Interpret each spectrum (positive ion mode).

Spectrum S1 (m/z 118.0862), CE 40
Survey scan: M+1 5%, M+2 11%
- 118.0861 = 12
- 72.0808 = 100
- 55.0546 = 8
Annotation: Composition C5H12NO2+; not identified further. Class: Carboxylic acids and derivatives. Estimated probability 1.00. RT 0.3 min.
Assigned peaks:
55.0546 = C4H7+ loss of CH5NO2
72.0808 = C4H10N+ loss of CH2O2
118.0861 = C5H12NO2+ precursor

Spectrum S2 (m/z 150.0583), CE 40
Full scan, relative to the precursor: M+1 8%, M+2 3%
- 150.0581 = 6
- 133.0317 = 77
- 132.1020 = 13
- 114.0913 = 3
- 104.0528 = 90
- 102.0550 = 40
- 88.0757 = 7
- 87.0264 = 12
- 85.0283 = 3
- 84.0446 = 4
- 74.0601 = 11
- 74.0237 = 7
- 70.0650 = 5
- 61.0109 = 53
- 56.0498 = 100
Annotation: [M+H]+, C5H11NO2S, NC(CCSC)C(=O)O, Methionine [level 2]. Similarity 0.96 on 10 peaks. RT 0.3 min.
Assigned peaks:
56.0498 = C3H6N+ loss of C2H6O2S
61.0109 = C2H5S+ loss of C3H7NO2
74.0237 = C2H4NO2+ loss of C3H8S
74.0601 = C3H8NO+ loss of C2H4OS
84.0446 = C4H6NO+ loss of CH6OS
85.0283 = C4H5O2+ loss of CH7NS
87.0264 = C4H7S+ loss of CH5NO2
102.0550 = C4H8NO2+ loss of CH4S
104.0528 = C4H10NS+ loss of CH2O2
133.0317 = C5H9O2S+ loss of NH3
150.0581 = C5H12NO2S+ precursor

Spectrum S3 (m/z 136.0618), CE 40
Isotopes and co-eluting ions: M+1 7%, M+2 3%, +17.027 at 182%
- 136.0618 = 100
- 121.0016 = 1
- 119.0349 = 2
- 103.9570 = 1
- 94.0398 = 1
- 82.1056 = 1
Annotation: Composition C5H6N5+; not identified further. Estimated probability 1.00. RT 0.3 min.
Assigned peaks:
94.0398 = C4H4N3+ loss of CH2N2
119.0349 = C5H3N4+ loss of NH3
136.0618 = C5H6N5+ precursor

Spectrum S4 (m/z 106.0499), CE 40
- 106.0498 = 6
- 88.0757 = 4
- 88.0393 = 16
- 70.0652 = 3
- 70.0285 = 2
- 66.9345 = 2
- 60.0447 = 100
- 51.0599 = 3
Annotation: C3H8NO3+; most likely C3H7NO3 as [M+H]+. No structure assigned. Estimated probability 1.00. RT 0.4 min.
Structure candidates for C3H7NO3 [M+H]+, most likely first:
SERINE, NC(CO)C(=O)O (46%)
not listed (54%)
Assigned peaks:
60.0447 = C2H6NO+ loss of CH2O2
88.0393 = C3H6NO2+ loss of H2O
106.0498 = C3H8NO3+ precursor

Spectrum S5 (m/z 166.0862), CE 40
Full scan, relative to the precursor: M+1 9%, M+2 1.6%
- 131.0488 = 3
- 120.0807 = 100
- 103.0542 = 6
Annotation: Best structure, with high confidence: Phenylalanine, NC(Cc1ccccc1)C(=O)O (C9H11NO2, [M+H]+). Estimated probability 0.95. RT 0.5 min.
Structure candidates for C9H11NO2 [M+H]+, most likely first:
Phenylalanine, NC(Cc1ccccc1)C(=O)O (95%)
not listed (5%)
Assigned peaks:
103.0542 = C8H7+ loss of CH5NO2
120.0807 = C8H10N+ phenylalanine immonium

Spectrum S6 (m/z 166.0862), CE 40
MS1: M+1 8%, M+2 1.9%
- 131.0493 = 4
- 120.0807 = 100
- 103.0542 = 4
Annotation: Best structure, with high confidence: Phenylalanine, NC(Cc1ccccc1)C(=O)O (C9H11NO2, [M+H]+). Estimated probability 0.94. RT 0.7 min.
Structure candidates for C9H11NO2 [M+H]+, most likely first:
Phenylalanine, NC(Cc1ccccc1)C(=O)O (94%)
not listed (6%)
Assigned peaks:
103.0542 = C8H7+ loss of CH5NO2
120.0807 = C8H10N+ phenylalanine immonium

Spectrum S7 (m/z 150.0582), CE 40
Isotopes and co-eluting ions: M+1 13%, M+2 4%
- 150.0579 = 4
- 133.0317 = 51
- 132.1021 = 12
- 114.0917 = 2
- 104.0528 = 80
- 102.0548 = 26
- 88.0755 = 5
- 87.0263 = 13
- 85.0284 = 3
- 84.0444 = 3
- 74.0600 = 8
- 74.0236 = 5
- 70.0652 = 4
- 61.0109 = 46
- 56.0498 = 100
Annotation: Methionine, C5H11NO2S, [M+H]+, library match (level 2). SMILES CSCCC(N)C(=O)O. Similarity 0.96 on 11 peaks. RT 0.7 min.
Assigned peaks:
56.0498 = C3H6N+ loss of C2H6O2S
61.0109 = C2H5S+ loss of C3H7NO2
74.0236 = C2H4NO2+ loss of C3H8S
74.0600 = C3H8NO+ loss of C2H4OS
84.0444 = C4H6NO+ loss of CH6OS
85.0284 = C4H5O2+ loss of CH7NS
87.0263 = C4H7S+ loss of CH5NO2
102.0548 = C4H8NO2+ loss of CH4S
104.0528 = C4H10NS+ loss of CH2O2
133.0317 = C5H9O2S+ loss of NH3
150.0579 = C5H12NO2S+ precursor

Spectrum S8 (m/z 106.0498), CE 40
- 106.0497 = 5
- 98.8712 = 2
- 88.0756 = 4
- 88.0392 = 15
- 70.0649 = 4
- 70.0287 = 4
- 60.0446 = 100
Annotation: C3H8NO3+; most likely C3H7NO3 as [M+H]+. No structure assigned. Class: Carboxylic acids and derivatives. Estimated probability 1.00. RT 0.8 min.
Structure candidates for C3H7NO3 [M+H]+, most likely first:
SERINE, NC(CO)C(=O)O (46%)
not listed (54%)
Assigned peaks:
60.0446 = C2H6NO+ loss of CH2O2
88.0392 = C3H6NO2+ loss of H2O
106.0497 = C3H8NO3+ precursor

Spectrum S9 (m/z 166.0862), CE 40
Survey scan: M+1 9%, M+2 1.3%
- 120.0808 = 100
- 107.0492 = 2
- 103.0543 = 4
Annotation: Best structure, with high confidence: Phenylalanine, NC(Cc1ccccc1)C(=O)O (C9H11NO2, [M+H]+). Class: Carboxylic acids and derivatives. Estimated probability 0.94. RT 0.9 min.
Structure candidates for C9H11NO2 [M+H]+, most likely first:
Phenylalanine, NC(Cc1ccccc1)C(=O)O (94%)
not listed (6%)
Assigned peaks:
103.0543 = C8H7+ loss of CH5NO2
120.0808 = C8H10N+ phenylalanine immonium

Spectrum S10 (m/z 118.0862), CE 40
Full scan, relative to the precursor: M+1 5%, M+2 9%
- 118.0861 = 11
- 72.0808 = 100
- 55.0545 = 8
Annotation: Composition C5H12NO2+; not identified further. Estimated probability 1.00. RT 0.9 min.
Assigned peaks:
55.0545 = C4H7+ loss of CH5NO2
72.0808 = C4H10N+ loss of CH2O2
118.0861 = C5H12NO2+ precursor

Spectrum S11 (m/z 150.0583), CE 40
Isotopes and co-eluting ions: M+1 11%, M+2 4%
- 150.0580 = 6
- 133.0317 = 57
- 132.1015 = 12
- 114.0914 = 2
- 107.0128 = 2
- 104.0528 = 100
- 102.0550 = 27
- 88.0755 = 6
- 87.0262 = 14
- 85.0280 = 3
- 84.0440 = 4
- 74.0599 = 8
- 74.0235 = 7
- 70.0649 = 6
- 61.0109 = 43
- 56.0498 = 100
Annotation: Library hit: Methionine; C5H11NO2S; [M+H]+; CSCCC(N)C(=O)O. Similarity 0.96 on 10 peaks. RT 0.9 min.
Assigned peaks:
56.0498 = C3H6N+ loss of C2H6O2S
61.0109 = C2H5S+ loss of C3H7NO2
74.0235 = C2H4NO2+ loss of C3H8S
74.0599 = C3H8NO+ loss of C2H4OS
84.0440 = C4H6NO+ loss of CH6OS
85.0280 = C4H5O2+ loss of CH7NS
87.0262 = C4H7S+ loss of CH5NO2
102.0550 = C4H8NO2+ loss of CH4S
104.0528 = C4H10NS+ loss of CH2O2
133.0317 = C5H9O2S+ loss of NH3
150.0580 = C5H12NO2S+ precursor

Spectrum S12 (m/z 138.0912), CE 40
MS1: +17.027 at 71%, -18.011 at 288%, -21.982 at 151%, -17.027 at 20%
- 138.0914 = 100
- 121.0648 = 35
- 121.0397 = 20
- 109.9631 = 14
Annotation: Composition C8H12NO+; not identified further. Estimated probability 1.00. RT 0.9 min.
Assigned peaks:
121.0648 = C8H9O+ loss of NH3
138.0914 = C8H12NO+ precursor

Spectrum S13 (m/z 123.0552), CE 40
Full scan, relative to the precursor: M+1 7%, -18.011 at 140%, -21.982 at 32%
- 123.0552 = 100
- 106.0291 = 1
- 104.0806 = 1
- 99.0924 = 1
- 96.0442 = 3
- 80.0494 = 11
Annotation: Best structure, with high confidence: Nicotinamide, NC(=O)c1cccnc1 (C6H6N2O, [M+H]+). Estimated probability 0.91. RT 0.9 min.
Structure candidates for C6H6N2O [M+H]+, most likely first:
Nicotinamide, NC(=O)c1cccnc1 (91%)
not listed (9%)
Assigned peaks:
80.0494 = C5H6N+ loss of HNCO
96.0442 = C5H6NO+ loss of HCN
106.0291 = C6H4NO+ loss of NH3
123.0552 = C6H7N2O+ precursor

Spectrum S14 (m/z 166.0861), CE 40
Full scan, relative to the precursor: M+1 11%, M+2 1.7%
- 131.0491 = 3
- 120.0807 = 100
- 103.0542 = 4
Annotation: Best structure, with high confidence: Phenylalanine, NC(Cc1ccccc1)C(=O)O (C9H11NO2, [M+H]+). Class: Carboxylic acids and derivatives. Estimated probability 0.94. RT 1.1 min.
Structure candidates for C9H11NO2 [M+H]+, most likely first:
Phenylalanine, NC(Cc1ccccc1)C(=O)O (94%)
not listed (6%)
Assigned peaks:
103.0542 = C8H7+ loss of CH5NO2
120.0807 = C8H10N+ phenylalanine immonium

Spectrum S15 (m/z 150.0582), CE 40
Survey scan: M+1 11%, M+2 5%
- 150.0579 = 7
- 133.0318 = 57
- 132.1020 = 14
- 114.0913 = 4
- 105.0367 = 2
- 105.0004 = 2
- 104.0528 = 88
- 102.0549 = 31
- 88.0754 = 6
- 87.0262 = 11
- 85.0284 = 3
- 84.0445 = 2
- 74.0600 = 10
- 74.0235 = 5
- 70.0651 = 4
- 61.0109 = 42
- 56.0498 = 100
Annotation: C5H11NO2S, seen as [M+H]+. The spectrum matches Methionine, CSCCC(N)C(=O)O (MSI level 2). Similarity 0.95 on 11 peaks. RT 1.1 min.
Assigned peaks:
56.0498 = C3H6N+ loss of C2H6O2S
61.0109 = C2H5S+ loss of C3H7NO2
74.0235 = C2H4NO2+ loss of C3H8S
74.0600 = C3H8NO+ loss of C2H4OS
84.0445 = C4H6NO+ loss of CH6OS
85.0284 = C4H5O2+ loss of CH7NS
87.0262 = C4H7S+ loss of CH5NO2
102.0549 = C4H8NO2+ loss of CH4S
104.0528 = C4H10NS+ loss of CH2O2
105.0367 = C4H9OS+ loss of CH3NO
133.0318 = C5H9O2S+ loss of NH3
150.0579 = C5H12NO2S+ precursor

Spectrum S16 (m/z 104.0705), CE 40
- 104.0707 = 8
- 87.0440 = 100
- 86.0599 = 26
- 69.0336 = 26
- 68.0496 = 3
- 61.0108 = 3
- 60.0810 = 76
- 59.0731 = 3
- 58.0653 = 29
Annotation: Composition C4H10NO2+; not identified further. Estimated probability 1.00. RT 1.1 min.
Assigned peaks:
58.0653 = C3H8N+ loss of CH2O2
60.0810 = C3H10N+ loss of CO2
69.0336 = C4H5O+ loss of H2O + NH3
86.0599 = C4H8NO+ loss of H2O
87.0440 = C4H7O2+ loss of NH3
104.0707 = C4H10NO2+ precursor

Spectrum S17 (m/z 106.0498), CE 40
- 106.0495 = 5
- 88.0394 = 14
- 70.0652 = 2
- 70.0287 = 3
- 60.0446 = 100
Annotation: C3H8NO3+; most likely C3H7NO3 as [M+H]+. No structure assigned. Estimated probability 1.00. RT 1.2 min.
Structure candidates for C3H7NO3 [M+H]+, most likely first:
SERINE, NC(CO)C(=O)O (46%)
not listed (54%)
Assigned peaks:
60.0446 = C2H6NO+ loss of CH2O2
88.0394 = C3H6NO2+ loss of H2O
106.0495 = C3H8NO3+ precursor

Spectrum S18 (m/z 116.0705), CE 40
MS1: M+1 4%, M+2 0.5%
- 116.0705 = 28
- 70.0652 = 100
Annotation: Composition C5H10NO2+; not identified further. May be an in-source fragment. Estimated probability 1.00. RT 1.2 min.
Assigned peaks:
70.0652 = C4H8N+ loss of CH2O2
116.0705 = C5H10NO2+ precursor

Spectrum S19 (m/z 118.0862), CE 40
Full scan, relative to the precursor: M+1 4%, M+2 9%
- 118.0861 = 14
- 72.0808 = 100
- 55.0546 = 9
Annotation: Composition C5H12NO2+; not identified further. Class: Carboxylic acids and derivatives. Estimated probability 1.00. RT 1.3 min.
Assigned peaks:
55.0546 = C4H7+ loss of CH5NO2
72.0808 = C4H10N+ loss of CH2O2
118.0861 = C5H12NO2+ precursor

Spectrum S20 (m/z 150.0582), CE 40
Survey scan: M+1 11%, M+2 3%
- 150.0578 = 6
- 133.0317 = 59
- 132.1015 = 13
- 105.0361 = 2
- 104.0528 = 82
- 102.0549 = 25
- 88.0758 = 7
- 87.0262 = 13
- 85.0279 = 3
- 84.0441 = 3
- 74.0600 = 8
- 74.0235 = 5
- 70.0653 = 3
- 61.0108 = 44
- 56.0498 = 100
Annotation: [M+H]+ of Methionine (C5H11NO2S); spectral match. CSCCC(N)C(=O)O. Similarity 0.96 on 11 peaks. RT 1.3 min.
Assigned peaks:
56.0498 = C3H6N+ loss of C2H6O2S
61.0108 = C2H5S+ loss of C3H7NO2
74.0235 = C2H4NO2+ loss of C3H8S
74.0600 = C3H8NO+ loss of C2H4OS
84.0441 = C4H6NO+ loss of CH6OS
85.0279 = C4H5O2+ loss of CH7NS
87.0262 = C4H7S+ loss of CH5NO2
102.0549 = C4H8NO2+ loss of CH4S
104.0528 = C4H10NS+ loss of CH2O2
105.0361 = C4H9OS+ loss of CH3NO
133.0317 = C5H9O2S+ loss of NH3
150.0578 = C5H12NO2S+ precursor

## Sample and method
Organism listed for the study: Homo sapiens
Mass spectrometer: Thermo Q Exactive Plus Orbitrap
This injection: material: Brain; chromatography: HILIC; Water''s Xbridge amide (100 x 3mm, 3.5 um)
Dataset: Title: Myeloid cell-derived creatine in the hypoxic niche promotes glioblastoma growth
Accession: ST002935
